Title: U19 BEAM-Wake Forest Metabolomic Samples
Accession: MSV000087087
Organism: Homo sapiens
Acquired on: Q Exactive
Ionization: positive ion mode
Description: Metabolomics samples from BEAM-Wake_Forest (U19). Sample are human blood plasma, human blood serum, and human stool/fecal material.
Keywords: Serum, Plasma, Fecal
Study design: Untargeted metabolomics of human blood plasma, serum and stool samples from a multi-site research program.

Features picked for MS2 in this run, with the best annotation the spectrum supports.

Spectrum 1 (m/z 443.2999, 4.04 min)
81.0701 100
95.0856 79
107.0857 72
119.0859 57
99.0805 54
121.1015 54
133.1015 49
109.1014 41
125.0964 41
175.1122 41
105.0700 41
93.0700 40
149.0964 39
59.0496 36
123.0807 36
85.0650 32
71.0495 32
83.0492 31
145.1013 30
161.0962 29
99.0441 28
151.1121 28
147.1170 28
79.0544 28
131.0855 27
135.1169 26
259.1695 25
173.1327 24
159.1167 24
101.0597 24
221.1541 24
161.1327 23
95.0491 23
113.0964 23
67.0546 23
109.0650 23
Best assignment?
Best ion formula, uncertain: C24H43O7+. Another ion of the same compound would help confirm this.
Peaks: 59.0496 = C3H7O+ | 67.0546 = C5H7+ | 71.0495 = C4H7O+ | 79.0544 = C6H7+ | 81.0701 = C6H9+ | 83.0492 = C5H7O+ | 85.0650 = C5H9O+ | 93.0700 = C7H9+ | 95.0491 = C6H7O+ | 95.0856 = C7H11+ | 99.0441 = C5H7O2+ | 99.0805 = C6H11O+ | 101.0597 = C5H9O2+ | 105.0700 = C8H9+ | 107.0857 = C8H11+ | 109.0650 = C7H9O+ | 109.1014 = C8H13+ | 113.0964 = C7H13O+ | 119.0859 = C9H11+ | 121.1015 = C9H13+ | 123.0807 = C8H11O+ | 125.0964 = C8H13O+ | 131.0855 = C10H11+ | 133.1015 = C10H13+ | 135.1169 = C10H15+ | 145.1013 = C11H13+ | 147.1170 = C11H15+ | 149.0964 = C10H13O+ | 151.1121 = C10H15O+ | 159.1167 = C12H15+ | 161.0962 = C11H13O+ | 161.1327 = C12H17+ | 173.1327 = C13H17+ | 175.1122 = C12H15O+ | 221.1541 = C14H21O2+

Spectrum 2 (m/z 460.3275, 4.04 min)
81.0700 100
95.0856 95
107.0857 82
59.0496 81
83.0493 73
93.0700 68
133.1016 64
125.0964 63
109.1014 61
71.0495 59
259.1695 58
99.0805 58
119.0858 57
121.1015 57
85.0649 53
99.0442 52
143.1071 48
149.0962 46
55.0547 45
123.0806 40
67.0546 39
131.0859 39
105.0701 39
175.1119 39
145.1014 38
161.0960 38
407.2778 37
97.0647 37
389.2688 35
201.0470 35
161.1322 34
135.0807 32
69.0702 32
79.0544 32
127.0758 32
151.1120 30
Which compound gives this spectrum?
C24H46NO7+; most likely C24H42O7 as [M+NH4]+. No structure assigned.
Peaks: 55.0547 = C4H7+ | 59.0496 = C3H7O+ | 67.0546 = C5H7+ | 69.0702 = C5H9+ | 71.0495 = C4H7O+ | 79.0544 = C6H7+ | 81.0700 = C6H9+ | 83.0493 = C5H7O+ | 85.0649 = C5H9O+ | 93.0700 = C7H9+ | 95.0856 = C7H11+ | 97.0647 = C6H9O+ | 99.0442 = C5H7O2+ | 99.0805 = C6H11O+ | 105.0701 = C8H9+ | 107.0857 = C8H11+ | 109.1014 = C8H13+ | 119.0858 = C9H11+ | 121.1015 = C9H13+ | 123.0806 = C8H11O+ | 125.0964 = C8H13O+ | 127.0758 = C7H11O2+ | 131.0859 = C10H11+ | 133.1016 = C10H13+ | 135.0807 = C9H11O+ | 143.1071 = C8H15O2+ | 145.1014 = C11H13+ | 149.0962 = C10H13O+ | 151.1120 = C10H15O+ | 161.0960 = C11H13O+ | 161.1322 = C12H17+ | 175.1119 = C12H15O+ | 389.2688 = C24H37O4+ (loss of H9NO3)

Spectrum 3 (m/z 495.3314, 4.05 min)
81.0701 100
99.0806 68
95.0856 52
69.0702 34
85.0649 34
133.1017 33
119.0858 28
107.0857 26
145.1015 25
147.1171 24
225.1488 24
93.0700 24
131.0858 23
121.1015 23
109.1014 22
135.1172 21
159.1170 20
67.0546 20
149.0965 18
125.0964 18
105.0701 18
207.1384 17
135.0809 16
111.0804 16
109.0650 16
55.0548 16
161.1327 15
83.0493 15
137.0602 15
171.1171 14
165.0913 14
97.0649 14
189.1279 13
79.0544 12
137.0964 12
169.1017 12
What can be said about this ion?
Composition C28H47O7+; not identified further.
Candidates for C28H46O7 [M+H]+, with the chance of each: Pladienolide A, CCC(O)C(C)C1OC1CC(C)C=CC=C(C)C1OC(=O)CC(O)CCC(C)(O)C(O)C=CC1C 0.10 | CCC(O)C(C)C1OC1CC(C)C=CC=CC1OC(=O)C(C)C(O)CCC(C)(O)C(O)C=CC1C 0.07 | CCC(O)C(C)C1OC1CC(C)(O)C=CC=C(C)C1OC(=O)CC(O)CCC(C)(O)CC=CC1C 0.04 | CCC(O)C(C)C1OC1CC(C)C=CC=C(C)C1OC(=O)CC(O)CCC(C)(O)CCC(=O)C1C 0.03 | something else 0.76
Peaks: 55.0548 = C4H7+ | 67.0546 = C5H7+ | 69.0702 = C5H9+ | 79.0544 = C6H7+ | 81.0701 = C6H9+ | 83.0493 = C5H7O+ | 85.0649 = C5H9O+ | 93.0700 = C7H9+ | 95.0856 = C7H11+ | 97.0649 = C6H9O+ | 99.0806 = C6H11O+ | 105.0701 = C8H9+ | 107.0857 = C8H11+ | 109.0650 = C7H9O+ | 109.1014 = C8H13+ | 111.0804 = C7H11O+ | 119.0858 = C9H11+ | 121.1015 = C9H13+ | 125.0964 = C8H13O+ | 131.0858 = C10H11+ | 133.1017 = C10H13+ | 135.0809 = C9H11O+ | 135.1172 = C10H15+ | 137.0602 = C8H9O2+ | 137.0964 = C9H13O+ | 145.1015 = C11H13+ | 147.1171 = C11H15+ | 149.0965 = C10H13O+ | 159.1170 = C12H15+ | 161.1327 = C12H17+ | 165.0913 = C10H13O2+ | 169.1017 = C13H13+ | 171.1171 = C13H15+ | 189.1279 = C13H17O+ | 207.1384 = C13H19O2+ | 225.1488 = C13H21O3+

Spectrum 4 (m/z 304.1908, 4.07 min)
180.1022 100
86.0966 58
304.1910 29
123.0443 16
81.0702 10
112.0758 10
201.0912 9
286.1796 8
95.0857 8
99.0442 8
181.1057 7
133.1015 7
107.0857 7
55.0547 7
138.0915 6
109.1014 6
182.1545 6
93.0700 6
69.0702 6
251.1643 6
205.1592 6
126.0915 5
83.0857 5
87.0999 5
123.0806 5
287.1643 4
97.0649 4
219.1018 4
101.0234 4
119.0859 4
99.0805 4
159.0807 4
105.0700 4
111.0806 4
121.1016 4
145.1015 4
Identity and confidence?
Composition C18H26NO3+; not identified further.
Peaks: 55.0547 = C4H7+ | 69.0702 = C5H9+ | 81.0702 = C6H9+ | 83.0857 = C6H11+ | 86.0966 = C5H12N+ | 93.0700 = C7H9+ | 95.0857 = C7H11+ | 97.0649 = C6H9O+ | 99.0442 = C5H7O2+ | 99.0805 = C6H11O+ | 101.0234 = C4H5O3+ | 107.0857 = C8H11+ | 109.1014 = C8H13+ | 112.0758 = C6H10NO+ | 119.0859 = C9H11+ | 123.0443 = C7H7O2+ | 123.0806 = C8H11O+ | 126.0915 = C7H12NO+ | 133.1015 = C10H13+ | 138.0915 = C8H12NO+ | 180.1022 = C10H14NO2+ | 182.1545 = C11H20NO+ | 201.0912 = C13H13O2+ | 205.1592 = C14H21O+ (loss of C4H5NO2) | 219.1018 = C13H15O3+ (loss of C5H11N) | 251.1643 = C15H23O3+ (loss of C3H3N) | 287.1643 = C18H23O3+ (loss of NH3) | 304.1910 = precursor

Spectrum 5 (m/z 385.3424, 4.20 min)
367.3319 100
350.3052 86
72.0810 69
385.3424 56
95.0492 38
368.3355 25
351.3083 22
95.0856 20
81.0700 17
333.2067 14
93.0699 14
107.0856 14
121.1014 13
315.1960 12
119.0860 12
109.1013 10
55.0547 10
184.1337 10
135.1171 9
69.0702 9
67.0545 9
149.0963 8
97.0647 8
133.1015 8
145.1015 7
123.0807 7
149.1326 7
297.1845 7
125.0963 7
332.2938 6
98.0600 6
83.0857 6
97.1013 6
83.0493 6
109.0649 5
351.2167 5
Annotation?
C22H45N2O3+; most likely C22H44N2O3 as [M+H]+. No structure assigned.
Peaks: 55.0547 = C4H7+ | 67.0545 = C5H7+ | 69.0702 = C5H9+ | 72.0810 = C4H10N+ | 81.0700 = C6H9+ | 83.0493 = C5H7O+ | 83.0857 = C6H11+ | 93.0699 = C7H9+ | 95.0492 = C6H7O+ | 95.0856 = C7H11+ | 97.0647 = C6H9O+ | 97.1013 = C7H13+ | 98.0600 = C5H8NO+ | 107.0856 = C8H11+ | 109.0649 = C7H9O+ | 109.1013 = C8H13+ | 119.0860 = C9H11+ | 121.1014 = C9H13+ | 123.0807 = C8H11O+ | 125.0963 = C8H13O+ | 133.1015 = C10H13+ | 135.1171 = C10H15+ | 145.1015 = C11H13+ | 149.0963 = C10H13O+ | 149.1326 = C11H17+ | 184.1337 = C10H18NO2+ | 350.3052 = C22H40NO2+ (loss of H2O + NH3) | 367.3319 = C22H43N2O2+ (loss of H2O) | 385.3424 = precursor

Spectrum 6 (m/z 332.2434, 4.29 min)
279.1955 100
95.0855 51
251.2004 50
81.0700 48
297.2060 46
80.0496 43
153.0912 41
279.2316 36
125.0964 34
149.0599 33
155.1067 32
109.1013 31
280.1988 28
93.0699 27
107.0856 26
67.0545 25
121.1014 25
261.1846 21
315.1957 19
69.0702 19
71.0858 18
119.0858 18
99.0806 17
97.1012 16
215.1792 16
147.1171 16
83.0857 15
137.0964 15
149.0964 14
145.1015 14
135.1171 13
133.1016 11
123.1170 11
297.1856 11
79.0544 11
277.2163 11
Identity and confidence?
Composition C17H34NO5+; not identified further. Likely class: Fatty Acyls.
Peaks: 67.0545 = C5H7+ | 69.0702 = C5H9+ | 71.0858 = C5H11+ | 79.0544 = C6H7+ | 81.0700 = C6H9+ | 83.0857 = C6H11+ | 93.0699 = C7H9+ | 95.0855 = C7H11+ | 97.1012 = C7H13+ | 99.0806 = C6H11O+ | 107.0856 = C8H11+ | 109.1013 = C8H13+ | 119.0858 = C9H11+ | 121.1014 = C9H13+ | 123.1170 = C9H15+ | 125.0964 = C8H13O+ | 133.1016 = C10H13+ | 135.1171 = C10H15+ | 137.0964 = C9H13O+ | 145.1015 = C11H13+ | 147.1171 = C11H15+ | 149.0599 = C9H9O2+ | 149.0964 = C10H13O+ | 153.0912 = C9H13O2+ | 155.1067 = C9H15O2+ | 215.1792 = C16H23+ | 251.2004 = C16H27O2+ (loss of CH7NO3) | 261.1846 = C17H25O2+ (loss of H9NO3) | 279.1955 = C17H27O3+ (loss of 2 H2O + NH3) | 297.2060 = C17H29O4+ (loss of H2O + NH3)

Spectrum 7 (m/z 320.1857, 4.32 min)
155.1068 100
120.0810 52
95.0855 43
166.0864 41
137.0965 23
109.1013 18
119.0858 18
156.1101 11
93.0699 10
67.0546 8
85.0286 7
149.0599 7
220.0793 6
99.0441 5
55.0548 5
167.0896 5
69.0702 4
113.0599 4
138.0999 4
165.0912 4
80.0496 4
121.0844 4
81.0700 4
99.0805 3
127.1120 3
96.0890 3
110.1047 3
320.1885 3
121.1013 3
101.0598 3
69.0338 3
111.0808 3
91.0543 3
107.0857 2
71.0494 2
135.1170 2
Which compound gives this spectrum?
C18H26NO4+; most likely C18H25NO4 as [M+H]+. No structure assigned.
Peaks: 55.0548 = C4H7+ | 67.0546 = C5H7+ | 69.0702 = C5H9+ | 85.0286 = C4H5O2+ | 93.0699 = C7H9+ | 95.0855 = C7H11+ | 99.0441 = C5H7O2+ | 109.1013 = C8H13+ | 113.0599 = C6H9O2+ | 119.0858 = C9H11+ | 120.0810 = C8H10N+ | 137.0965 = C9H13O+ | 149.0599 = C9H9O2+ | 155.1068 = C9H15O2+ | 166.0864 = C9H12NO2+ | 320.1885 = precursor

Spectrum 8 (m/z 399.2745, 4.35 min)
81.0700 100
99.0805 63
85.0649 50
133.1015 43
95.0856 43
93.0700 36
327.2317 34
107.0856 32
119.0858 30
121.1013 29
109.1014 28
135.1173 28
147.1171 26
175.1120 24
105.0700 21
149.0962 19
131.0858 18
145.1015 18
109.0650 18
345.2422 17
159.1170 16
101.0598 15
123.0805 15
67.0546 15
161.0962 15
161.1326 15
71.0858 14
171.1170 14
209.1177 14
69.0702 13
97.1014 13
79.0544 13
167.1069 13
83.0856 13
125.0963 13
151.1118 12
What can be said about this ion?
C22H39O6+; most likely C22H38O6 as [M+H]+. No structure assigned.
Peaks: 67.0546 = C5H7+ | 69.0702 = C5H9+ | 71.0858 = C5H11+ | 79.0544 = C6H7+ | 81.0700 = C6H9+ | 83.0856 = C6H11+ | 85.0649 = C5H9O+ | 93.0700 = C7H9+ | 95.0856 = C7H11+ | 97.1014 = C7H13+ | 99.0805 = C6H11O+ | 101.0598 = C5H9O2+ | 105.0700 = C8H9+ | 107.0856 = C8H11+ | 109.0650 = C7H9O+ | 109.1014 = C8H13+ | 119.0858 = C9H11+ | 121.1013 = C9H13+ | 123.0805 = C8H11O+ | 125.0963 = C8H13O+ | 131.0858 = C10H11+ | 133.1015 = C10H13+ | 135.1173 = C10H15+ | 145.1015 = C11H13+ | 147.1171 = C11H15+ | 149.0962 = C10H13O+ | 151.1118 = C10H15O+ | 159.1170 = C12H15+ | 161.0962 = C11H13O+ | 161.1326 = C12H17+ | 167.1069 = C10H15O2+ | 171.1170 = C13H15+ | 175.1120 = C12H15O+ | 209.1177 = C12H17O3+ | 327.2317 = C22H31O2+ (loss of H8O4) | 345.2422 = C22H33O3+ (loss of 3 H2O)

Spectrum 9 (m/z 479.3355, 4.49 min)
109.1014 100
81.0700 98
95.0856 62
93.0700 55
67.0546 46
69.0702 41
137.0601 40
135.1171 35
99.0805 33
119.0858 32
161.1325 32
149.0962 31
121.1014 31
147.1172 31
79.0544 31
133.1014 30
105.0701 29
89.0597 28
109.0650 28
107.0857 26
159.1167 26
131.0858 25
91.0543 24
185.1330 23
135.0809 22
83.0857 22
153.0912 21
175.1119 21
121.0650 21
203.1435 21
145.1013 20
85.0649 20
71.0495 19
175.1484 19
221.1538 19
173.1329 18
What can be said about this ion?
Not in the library, but it fragments like Ergosta-7,24(28)-dien-6-one, 2,3,14,20,22-pentahydroxy-, (2beta,3beta,5beta,22R)- (C=C(CC(O)C(C)(O)C1CCC2(O)C3=CC(=O)C4CC(O)C(O)CC4(C)C3CCC12C)C(C)C) offset by +2.0157 = +H2. (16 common, 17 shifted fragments) Formula C28H46O6, [M+H]+. The formula is firmer than the structure.
Peaks: 67.0546 = C5H7+ | 69.0702 = C5H9+ | 79.0544 = C6H7+ | 81.0700 = C6H9+ | 83.0857 = C6H11+ | 91.0543 = C7H7+ | 93.0700 = C7H9+ | 95.0856 = C7H11+ | 99.0805 = C6H11O+ | 105.0701 = C8H9+ | 107.0857 = C8H11+ | 109.0650 = C7H9O+ | 109.1014 = C8H13+ | 119.0858 = C9H11+ | 121.0650 = C8H9O+ | 121.1014 = C9H13+ | 131.0858 = C10H11+ | 133.1014 = C10H13+ | 135.0809 = C9H11O+ | 135.1171 = C10H15+ | 145.1013 = C11H13+ | 147.1172 = C11H15+ | 149.0962 = C10H13O+ | 159.1167 = C12H15+ | 161.1325 = C12H17+ | 173.1329 = C13H17+ | 175.1119 = C12H15O+ | 175.1484 = C13H19+ | 185.1330 = C14H17+

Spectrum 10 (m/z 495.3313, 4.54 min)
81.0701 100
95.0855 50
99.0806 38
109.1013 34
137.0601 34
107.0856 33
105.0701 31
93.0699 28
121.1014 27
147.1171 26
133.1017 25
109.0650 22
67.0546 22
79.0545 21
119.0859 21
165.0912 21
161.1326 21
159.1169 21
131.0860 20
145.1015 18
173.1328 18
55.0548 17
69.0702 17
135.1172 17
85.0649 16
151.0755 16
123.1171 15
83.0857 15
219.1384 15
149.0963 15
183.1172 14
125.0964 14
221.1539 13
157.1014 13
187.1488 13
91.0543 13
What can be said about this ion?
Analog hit: carbenoxolone | CC1(C(=O)O)CCC2(C)CCC3(C)C(=CC(=O)C4C5(C)CCC(OC(=O)CCC(=O)O)C(C)(C)C5CCC43C)C2C1 | [M+H]+ | delta -76.0313 | -C6H4. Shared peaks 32, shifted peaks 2. That gives C28H46O7 ([M+H]+). The formula is firmer than the structure.
Peaks: 55.0548 = C4H7+ | 67.0546 = C5H7+ | 69.0702 = C5H9+ | 79.0545 = C6H7+ | 81.0701 = C6H9+ | 83.0857 = C6H11+ | 85.0649 = C5H9O+ | 91.0543 = C7H7+ | 93.0699 = C7H9+ | 95.0855 = C7H11+ | 99.0806 = C6H11O+ | 105.0701 = C8H9+ | 107.0856 = C8H11+ | 109.0650 = C7H9O+ | 109.1013 = C8H13+ | 119.0859 = C9H11+ | 121.1014 = C9H13+ | 123.1171 = C9H15+ | 131.0860 = C10H11+ | 133.1017 = C10H13+ | 135.1172 = C10H15+ | 145.1015 = C11H13+ | 147.1171 = C11H15+ | 149.0963 = C10H13O+ | 157.1014 = C12H13+ | 159.1169 = C12H15+ | 161.1326 = C12H17+ | 173.1328 = C13H17+ | 187.1488 = C14H19+

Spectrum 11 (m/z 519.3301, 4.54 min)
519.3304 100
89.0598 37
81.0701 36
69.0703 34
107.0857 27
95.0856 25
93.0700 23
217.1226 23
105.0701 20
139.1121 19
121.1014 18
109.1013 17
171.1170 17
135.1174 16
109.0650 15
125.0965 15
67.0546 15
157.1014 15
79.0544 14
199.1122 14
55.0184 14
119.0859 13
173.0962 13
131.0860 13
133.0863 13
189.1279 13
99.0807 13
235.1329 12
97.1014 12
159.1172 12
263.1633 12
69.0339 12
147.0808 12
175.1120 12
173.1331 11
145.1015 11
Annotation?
The ion is best explained as C30H47O7+.
Peaks: 55.0184 = C3H3O+ | 67.0546 = C5H7+ | 69.0339 = C4H5O+ | 69.0703 = C5H9+ | 79.0544 = C6H7+ | 81.0701 = C6H9+ | 93.0700 = C7H9+ | 95.0856 = C7H11+ | 97.1014 = C7H13+ | 99.0807 = C6H11O+ | 105.0701 = C8H9+ | 107.0857 = C8H11+ | 109.0650 = C7H9O+ | 109.1013 = C8H13+ | 119.0859 = C9H11+ | 121.1014 = C9H13+ | 125.0965 = C8H13O+ | 131.0860 = C10H11+ | 135.1174 = C10H15+ | 139.1121 = C9H15O+ | 145.1015 = C11H13+ | 147.0808 = C10H11O+ | 157.1014 = C12H13+ | 159.1172 = C12H15+ | 171.1170 = C13H15+ | 173.0962 = C12H13O+ | 173.1331 = C13H17+ | 175.1120 = C12H15O+ | 189.1279 = C13H17O+ | 199.1122 = C14H15O+ | 217.1226 = C14H17O2+ | 235.1329 = C14H19O3+ | 519.3304 = precursor

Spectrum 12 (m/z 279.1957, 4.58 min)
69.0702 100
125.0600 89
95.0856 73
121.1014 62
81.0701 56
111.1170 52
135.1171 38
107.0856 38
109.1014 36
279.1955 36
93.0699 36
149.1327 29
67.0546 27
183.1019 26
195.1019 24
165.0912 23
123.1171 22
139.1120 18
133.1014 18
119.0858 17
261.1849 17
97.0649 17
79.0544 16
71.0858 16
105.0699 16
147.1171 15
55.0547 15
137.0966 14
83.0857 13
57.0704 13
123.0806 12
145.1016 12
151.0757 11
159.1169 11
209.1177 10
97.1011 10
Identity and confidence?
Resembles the [M+H]+ spectrum of b-Caryophyllene oxide (C=C1CCC2OC2(C)CCC2C1CC2(C)C, m/z 221.1900); the precursor differs by +C2H2O2. (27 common, 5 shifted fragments) Likely C17H26O3, observed as [M+H]+. The scaffold is a hypothesis.
Peaks: 55.0547 = C4H7+ | 57.0704 = C4H9+ | 67.0546 = C5H7+ | 69.0702 = C5H9+ | 79.0544 = C6H7+ | 81.0701 = C6H9+ | 83.0857 = C6H11+ | 93.0699 = C7H9+ | 95.0856 = C7H11+ | 97.0649 = C6H9O+ | 97.1011 = C7H13+ | 105.0699 = C8H9+ | 107.0856 = C8H11+ | 109.1014 = C8H13+ | 119.0858 = C9H11+ | 121.1014 = C9H13+ | 123.0806 = C8H11O+ | 123.1171 = C9H15+ | 125.0600 = C7H9O2+ | 133.1014 = C10H13+ | 135.1171 = C10H15+ | 137.0966 = C9H13O+ | 145.1016 = C11H13+ | 147.1171 = C11H15+ | 149.1327 = C11H17+ | 151.0757 = C9H11O2+ | 159.1169 = C12H15+ | 165.0912 = C10H13O2+ | 183.1019 = C10H15O3+ (loss of C7H12) | 195.1019 = C11H15O3+ (loss of C6H12) | 209.1177 = C12H17O3+ (loss of C5H10) | 261.1849 = C17H25O2+ (loss of H2O) | 279.1955 = precursor
